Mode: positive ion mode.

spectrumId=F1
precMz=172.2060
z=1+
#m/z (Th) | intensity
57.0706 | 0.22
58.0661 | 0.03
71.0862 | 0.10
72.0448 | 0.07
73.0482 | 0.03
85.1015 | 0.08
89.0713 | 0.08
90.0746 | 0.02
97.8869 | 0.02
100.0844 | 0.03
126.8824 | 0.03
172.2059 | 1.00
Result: C11H26N+; most likely C11H25N as [M+H]+. No structure assigned. Retention time: 852 s.
Fragment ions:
m/z 57.0706 C4H9+ (C7H17N lost)
m/z 58.0661 C3H8N+ (C8H18 lost)
m/z 71.0862 C5H11+ (C6H15N lost)
m/z 85.1015 C6H13+ (C5H13N lost)
m/z 172.2059 C11H26N+ (precursor)
Possible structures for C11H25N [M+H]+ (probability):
N,N-dimethylnonan-1-amine, CCCCCCCCCN(C)C: 0.05
undecan-1-amine, CCCCCCCCCCCN: 0.05
N-ethylnonan-2-amine, CCCCCCCC(C)NCC: 0.04
none of these: 0.86

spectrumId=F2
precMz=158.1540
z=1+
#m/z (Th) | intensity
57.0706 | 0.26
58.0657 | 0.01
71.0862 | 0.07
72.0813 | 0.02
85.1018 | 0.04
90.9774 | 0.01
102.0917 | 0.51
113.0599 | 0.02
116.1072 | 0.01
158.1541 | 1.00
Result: C9H20NO+; most likely C9H19NO as [M+H]+. No structure assigned. Retention time: 850 s.
Fragment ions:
m/z 57.0706 C4H9+ (C5H11NO lost)
m/z 71.0862 C5H11+ (C4H9NO lost)
m/z 72.0813 C4H10N+ (C5H10O lost)
m/z 85.1018 C6H13+ (C3H7NO lost)
m/z 102.0917 C5H12NO+ (C4H8 lost)
m/z 158.1541 C9H20NO+ (precursor)

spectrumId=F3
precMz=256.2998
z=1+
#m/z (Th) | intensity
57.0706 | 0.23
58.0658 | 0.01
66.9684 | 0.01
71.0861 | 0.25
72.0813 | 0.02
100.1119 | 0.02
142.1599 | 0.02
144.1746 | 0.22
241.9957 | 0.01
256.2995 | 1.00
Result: Ion formula C17H38N+; adduct and structure open. Retention time: 853 s.
Fragment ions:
m/z 57.0706 C4H9+ (C13H29N lost)
m/z 58.0658 C3H8N+ (C14H30 lost)
m/z 71.0861 C5H11+ (C12H27N lost)
m/z 72.0813 C4H10N+ (C13H28 lost)
m/z 100.1119 C6H14N+ (C11H24 lost)
m/z 142.1599 C9H20N+ (C8H18 lost)
m/z 144.1746 C9H22N+ (C8H16 lost)
m/z 256.2995 C17H38N+ (precursor)

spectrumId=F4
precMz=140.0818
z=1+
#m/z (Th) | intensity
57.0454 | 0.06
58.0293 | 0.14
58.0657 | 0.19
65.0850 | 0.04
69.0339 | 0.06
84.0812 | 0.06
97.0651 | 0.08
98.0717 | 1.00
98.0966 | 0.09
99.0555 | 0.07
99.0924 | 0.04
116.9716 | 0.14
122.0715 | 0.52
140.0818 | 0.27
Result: C6H10N3O+; most likely C6H9N3O as [M+H]+. No structure assigned. Retention time: 849 s.
Fragment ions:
m/z 57.0454 C2H5N2+ (C4H5NO lost)
m/z 58.0293 C2H4NO+ (C4H6N2 lost)
m/z 58.0657 C3H8N+ (C3H2N2O lost)
m/z 69.0339 C4H5O+ (C2H5N3 lost)
m/z 84.0812 C5H10N+ (CN2O lost)
m/z 98.0717 C4H8N3+ (C2H2O lost)
m/z 99.0555 C4H7N2O+ (C2H3N lost)
m/z 122.0715 C6H8N3+ (H2O lost)
m/z 140.0818 C6H10N3O+ (precursor)
Possible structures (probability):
N-(3-methyl-1H-imidazol-3-ium-5-yl)acetamide, CC(=O)Nc1c[n+](C)c[nH]1 as [M+H]+: 0.07
4-Amino-5-hydroxymethyl-2-methylpyrimidine, Cc1ncc(CO)c(=N)[nH]1 as [M+H]+: 0.05
none of these: 0.88

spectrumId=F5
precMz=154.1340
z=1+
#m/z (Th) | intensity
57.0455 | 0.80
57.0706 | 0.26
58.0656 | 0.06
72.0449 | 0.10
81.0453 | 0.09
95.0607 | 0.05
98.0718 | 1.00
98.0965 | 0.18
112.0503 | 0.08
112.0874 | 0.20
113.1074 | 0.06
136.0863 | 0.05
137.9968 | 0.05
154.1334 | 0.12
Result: C8H16N3+; most likely C8H15N3 as [M+H]+. No structure assigned. Retention time: 851 s.
Fragment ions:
m/z 57.0455 C2H5N2+ (C6H11N lost)
m/z 57.0706 C4H9+ (C4H7N3 lost)
m/z 58.0656 C3H8N+ (C5H8N2 lost)
m/z 81.0453 C4H5N2+ (C4H11N lost)
m/z 95.0607 C5H7N2+ (C3H9N lost)
m/z 98.0718 C4H8N3+ (C4H8 lost)
m/z 98.0965 C6H12N+ (C2H4N2 lost)
m/z 112.0874 C5H10N3+ (C3H6 lost)
m/z 113.1074 C6H13N2+ (C2H3N lost)
m/z 154.1334 C8H16N3+ (precursor)

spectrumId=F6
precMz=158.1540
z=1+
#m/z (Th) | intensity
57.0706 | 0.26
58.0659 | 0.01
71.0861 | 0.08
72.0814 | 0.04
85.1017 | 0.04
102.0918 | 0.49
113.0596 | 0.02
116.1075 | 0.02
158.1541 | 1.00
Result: C9H20NO+; most likely C9H19NO as [M+H]+. No structure assigned. Retention time: 855 s.
Fragment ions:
m/z 57.0706 C4H9+ (C5H11NO lost)
m/z 71.0861 C5H11+ (C4H9NO lost)
m/z 72.0814 C4H10N+ (C5H10O lost)
m/z 85.1017 C6H13+ (C3H7NO lost)
m/z 102.0918 C5H12NO+ (C4H8 lost)
m/z 158.1541 C9H20NO+ (precursor)

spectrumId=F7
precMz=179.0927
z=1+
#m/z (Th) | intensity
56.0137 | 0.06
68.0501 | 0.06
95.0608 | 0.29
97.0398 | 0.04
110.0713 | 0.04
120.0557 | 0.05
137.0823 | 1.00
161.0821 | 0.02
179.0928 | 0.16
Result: Ion formula C8H11N4O+; adduct and structure open. Retention time: 850 s.
Fragment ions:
m/z 56.0137 C2H2NO+ (C6H9N3 lost)
m/z 68.0501 C4H6N+ (C4H5N3O lost)
m/z 95.0608 C5H7N2+ (C3H4N2O lost)
m/z 97.0398 C4H5N2O+ (C4H6N2 lost)
m/z 110.0713 C5H8N3+ (C3H3NO lost)
m/z 120.0557 C6H6N3+ (C2H5NO lost)
m/z 137.0823 C6H9N4+ (C2H2O lost)
m/z 179.0928 C8H11N4O+ (precursor)

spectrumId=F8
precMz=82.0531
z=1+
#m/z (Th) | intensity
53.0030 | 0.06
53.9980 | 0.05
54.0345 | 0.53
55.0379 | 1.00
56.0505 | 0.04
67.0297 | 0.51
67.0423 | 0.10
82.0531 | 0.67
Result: No confident match or formula. Retention time: 854 s.

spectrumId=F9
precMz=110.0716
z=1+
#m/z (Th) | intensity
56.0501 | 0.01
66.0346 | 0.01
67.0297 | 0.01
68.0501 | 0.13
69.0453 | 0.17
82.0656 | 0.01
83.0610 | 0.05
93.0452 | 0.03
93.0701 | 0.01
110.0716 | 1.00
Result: Ion formula C5H8N3+; adduct and structure open. Retention time: 849 s.
Fragment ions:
m/z 56.0501 C3H6N+ (C2H2N2 lost)
m/z 68.0501 C4H6N+ (CH2N2 lost)
m/z 69.0453 C3H5N2+ (C2H3N lost)
m/z 83.0610 C4H7N2+ (HCN lost)
m/z 93.0452 C5H5N2+ (NH3 lost)
m/z 110.0716 C5H8N3+ (precursor)

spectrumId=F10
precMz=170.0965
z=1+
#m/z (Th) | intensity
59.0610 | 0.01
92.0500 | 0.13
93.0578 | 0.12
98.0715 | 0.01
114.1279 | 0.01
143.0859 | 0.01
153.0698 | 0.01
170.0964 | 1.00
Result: Ion formula C12H12N+; adduct and structure open. Retention time: 851 s.
Fragment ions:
m/z 92.0500 C6H6N+ (C6H6 lost)
m/z 93.0578 C6H7N+•
m/z 143.0859 C11H11+ (HCN lost)
m/z 153.0698 C12H9+ (NH3 lost)
m/z 170.0964 C12H12N+ (precursor)

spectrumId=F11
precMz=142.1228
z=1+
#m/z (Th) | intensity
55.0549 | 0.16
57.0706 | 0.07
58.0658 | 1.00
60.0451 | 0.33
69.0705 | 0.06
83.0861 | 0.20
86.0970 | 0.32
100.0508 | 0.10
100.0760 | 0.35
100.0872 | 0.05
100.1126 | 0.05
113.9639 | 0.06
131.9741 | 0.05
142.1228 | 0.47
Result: Ion formula C8H16NO+; adduct and structure open. Retention time: 856 s.
Fragment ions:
m/z 55.0549 C4H7+ (C4H9NO lost)
m/z 57.0706 C4H9+ (C4H7NO lost)
m/z 58.0658 C3H8N+ (C5H8O lost)
m/z 60.0451 C2H6NO+ (C6H10 lost)
m/z 69.0705 C5H9+ (C3H7NO lost)
m/z 83.0861 C6H11+ (C2H5NO lost)
m/z 86.0970 C5H12N+ (C3H4O lost)
m/z 100.0760 C5H10NO+ (C3H6 lost)
m/z 100.1126 C6H14N+ (C2H2O lost)
m/z 142.1228 C8H16NO+ (precursor)
Possible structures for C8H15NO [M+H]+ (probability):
N-(2-methylpent-4-en-2-yl)acetamide, C=CCC(C)(C)NC(C)=O: 0.14
none of these: 0.86

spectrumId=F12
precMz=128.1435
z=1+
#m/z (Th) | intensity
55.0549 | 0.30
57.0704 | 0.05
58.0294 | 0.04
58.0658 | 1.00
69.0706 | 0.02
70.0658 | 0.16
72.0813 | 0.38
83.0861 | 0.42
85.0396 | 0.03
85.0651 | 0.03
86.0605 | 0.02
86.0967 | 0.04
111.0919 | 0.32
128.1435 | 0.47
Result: C8H18N+; most likely C8H17N as [M+H]+. No structure assigned. Class: Organonitrogen compounds. Retention time: 852 s.
Fragment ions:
m/z 55.0549 C4H7+ (C4H11N lost)
m/z 57.0704 C4H9+ (C4H9N lost)
m/z 58.0658 C3H8N+ (C5H10 lost)
m/z 70.0658 C4H8N+ (C4H10 lost)
m/z 72.0813 C4H10N+ (C4H8 lost)
m/z 83.0861 C6H11+ (C2H7N lost)
m/z 86.0967 C5H12N+ (C3H6 lost)
m/z 128.1435 C8H18N+ (precursor)
Possible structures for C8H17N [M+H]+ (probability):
N-ethylhex-2-en-1-amine, CCCC=CCNCC: 0.10
N,N,4-trimethylpent-3-en-1-amine, CC(C)=CCCN(C)C: 0.08
none of these: 0.82

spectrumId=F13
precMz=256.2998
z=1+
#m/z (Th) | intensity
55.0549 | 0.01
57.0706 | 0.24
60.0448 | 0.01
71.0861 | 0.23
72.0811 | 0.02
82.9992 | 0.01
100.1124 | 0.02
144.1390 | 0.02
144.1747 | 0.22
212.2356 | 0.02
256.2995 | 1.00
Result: Ion formula C17H38N+; adduct and structure open. Retention time: 848 s.
Fragment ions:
m/z 55.0549 C4H7+
m/z 57.0706 C4H9+ (C13H29N lost)
m/z 71.0861 C5H11+ (C12H27N lost)
m/z 72.0811 C4H10N+ (C13H28 lost)
m/z 100.1124 C6H14N+ (C11H24 lost)
m/z 144.1747 C9H22N+ (C8H16 lost)
m/z 256.2995 C17H38N+ (precursor)

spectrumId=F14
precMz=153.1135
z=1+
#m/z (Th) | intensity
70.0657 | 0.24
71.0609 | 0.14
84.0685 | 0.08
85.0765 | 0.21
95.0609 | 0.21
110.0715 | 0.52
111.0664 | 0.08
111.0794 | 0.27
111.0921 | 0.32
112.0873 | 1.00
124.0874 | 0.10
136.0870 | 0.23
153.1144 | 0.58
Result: Ion formula C7H13N4+; adduct and structure open. Retention time: 851 s.
Fragment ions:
m/z 70.0657 C4H8N+ (C3H5N3 lost)
m/z 71.0609 C3H7N2+ (C4H6N2 lost)
m/z 85.0765 C4H9N2+ (C3H4N2 lost)
m/z 95.0609 C5H7N2+ (C2H6N2 lost)
m/z 110.0715 C5H8N3+ (C2H5N lost)
m/z 111.0664 C4H7N4+ (C3H6 lost)
m/z 111.0921 C6H11N2+ (CH2N2 lost)
m/z 112.0873 C5H10N3+ (C2H3N lost)
m/z 124.0874 C6H10N3+ (CH3N lost)
m/z 136.0870 C7H10N3+ (NH3 lost)
m/z 153.1144 C7H13N4+ (precursor)

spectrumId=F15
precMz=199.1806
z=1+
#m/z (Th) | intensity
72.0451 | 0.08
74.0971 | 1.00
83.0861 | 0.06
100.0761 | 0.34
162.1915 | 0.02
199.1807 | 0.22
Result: C11H23N2O+; most likely C11H22N2O as [M+H]+. No structure assigned. Retention time: 855 s.
Fragment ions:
m/z 72.0451 C3H6NO+ (C8H17N lost)
m/z 74.0971 C4H12N+ (C7H11NO lost)
m/z 83.0861 C6H11+ (C5H12N2O lost)
m/z 100.0761 C5H10NO+ (C6H13N lost)
m/z 199.1807 C11H23N2O+ (precursor)
Possible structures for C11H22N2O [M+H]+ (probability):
3-cyclohexyl-1,1-diethylurea, CCN(CC)C(=O)NC1CCCCC1: 0.20
none of these: 0.80

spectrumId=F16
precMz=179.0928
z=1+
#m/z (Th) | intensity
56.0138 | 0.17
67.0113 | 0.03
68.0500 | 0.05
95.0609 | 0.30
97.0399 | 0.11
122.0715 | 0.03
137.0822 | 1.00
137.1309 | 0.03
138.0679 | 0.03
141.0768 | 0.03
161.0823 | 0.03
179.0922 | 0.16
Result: Ion formula C8H11N4O+; adduct and structure open. Retention time: 856 s.
Fragment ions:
m/z 56.0138 C2H2NO+ (C6H9N3 lost)
m/z 68.0500 C4H6N+ (C4H5N3O lost)
m/z 95.0609 C5H7N2+ (C3H4N2O lost)
m/z 97.0399 C4H5N2O+ (C4H6N2 lost)
m/z 137.0822 C6H9N4+ (C2H2O lost)
m/z 179.0922 C8H11N4O+ (precursor)

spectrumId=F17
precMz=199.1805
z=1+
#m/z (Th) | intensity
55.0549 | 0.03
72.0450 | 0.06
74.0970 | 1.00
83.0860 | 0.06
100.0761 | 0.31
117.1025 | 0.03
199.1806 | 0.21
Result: C11H23N2O+; most likely C11H22N2O as [M+H]+. No structure assigned. Retention time: 849 s.
Fragment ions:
m/z 72.0450 C3H6NO+ (C8H17N lost)
m/z 74.0970 C4H12N+ (C7H11NO lost)
m/z 83.0860 C6H11+ (C5H12N2O lost)
m/z 100.0761 C5H10NO+ (C6H13N lost)
m/z 199.1806 C11H23N2O+ (precursor)
Possible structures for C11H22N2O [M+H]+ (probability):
3-cyclohexyl-1,1-diethylurea, CCN(CC)C(=O)NC1CCCCC1: 0.20
none of these: 0.80

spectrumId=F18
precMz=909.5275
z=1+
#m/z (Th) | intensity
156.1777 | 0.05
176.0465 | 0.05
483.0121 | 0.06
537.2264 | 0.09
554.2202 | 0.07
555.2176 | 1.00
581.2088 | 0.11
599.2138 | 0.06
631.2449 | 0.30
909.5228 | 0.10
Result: Unknown. Retention time: 856 s.

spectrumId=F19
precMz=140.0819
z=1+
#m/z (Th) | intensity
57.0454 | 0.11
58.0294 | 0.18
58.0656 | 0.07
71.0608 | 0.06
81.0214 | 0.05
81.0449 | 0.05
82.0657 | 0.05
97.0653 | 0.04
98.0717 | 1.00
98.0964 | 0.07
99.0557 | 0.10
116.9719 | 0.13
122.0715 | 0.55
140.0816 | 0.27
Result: C6H10N3O+; most likely C6H9N3O as [M+H]+. No structure assigned. Retention time: 854 s.
Fragment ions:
m/z 57.0454 C2H5N2+ (C4H5NO lost)
m/z 58.0294 C2H4NO+ (C4H6N2 lost)
m/z 58.0656 C3H8N+ (C3H2N2O lost)
m/z 71.0608 C3H7N2+ (C3H3NO lost)
m/z 81.0449 C4H5N2+ (C2H5NO lost)
m/z 82.0657 C5H8N+ (CH2N2O lost)
m/z 98.0717 C4H8N3+ (C2H2O lost)
m/z 99.0557 C4H7N2O+ (C2H3N lost)
m/z 122.0715 C6H8N3+ (H2O lost)
m/z 140.0816 C6H10N3O+ (precursor)
Possible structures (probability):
N-(3-methyl-1H-imidazol-3-ium-5-yl)acetamide, CC(=O)Nc1c[n+](C)c[nH]1 as [M+H]+: 0.07
4-Amino-5-hydroxymethyl-2-methylpyrimidine, Cc1ncc(CO)c(=N)[nH]1 as [M+H]+: 0.05
none of these: 0.88

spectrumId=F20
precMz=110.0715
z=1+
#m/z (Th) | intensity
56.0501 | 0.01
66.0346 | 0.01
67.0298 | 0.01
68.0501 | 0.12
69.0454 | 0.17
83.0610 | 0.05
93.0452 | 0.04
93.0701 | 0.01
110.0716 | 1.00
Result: Ion formula C5H8N3+; adduct and structure open. Retention time: 854 s.
Fragment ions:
m/z 56.0501 C3H6N+ (C2H2N2 lost)
m/z 68.0501 C4H6N+ (CH2N2 lost)
m/z 69.0454 C3H5N2+ (C2H3N lost)
m/z 83.0610 C4H7N2+ (HCN lost)
m/z 93.0452 C5H5N2+ (NH3 lost)
m/z 110.0716 C5H8N3+ (precursor)

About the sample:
Sample origin: Synechococcus elongatus
Mass spectrometer: Q Exactive HF
Preparation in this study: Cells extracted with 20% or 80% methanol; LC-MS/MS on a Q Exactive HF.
Run details: strain: PCC 7942; genotype: cutA deletion; extract: 20% methanol
Dataset: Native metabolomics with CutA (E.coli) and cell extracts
Keywords: Native metabolomics, CutA
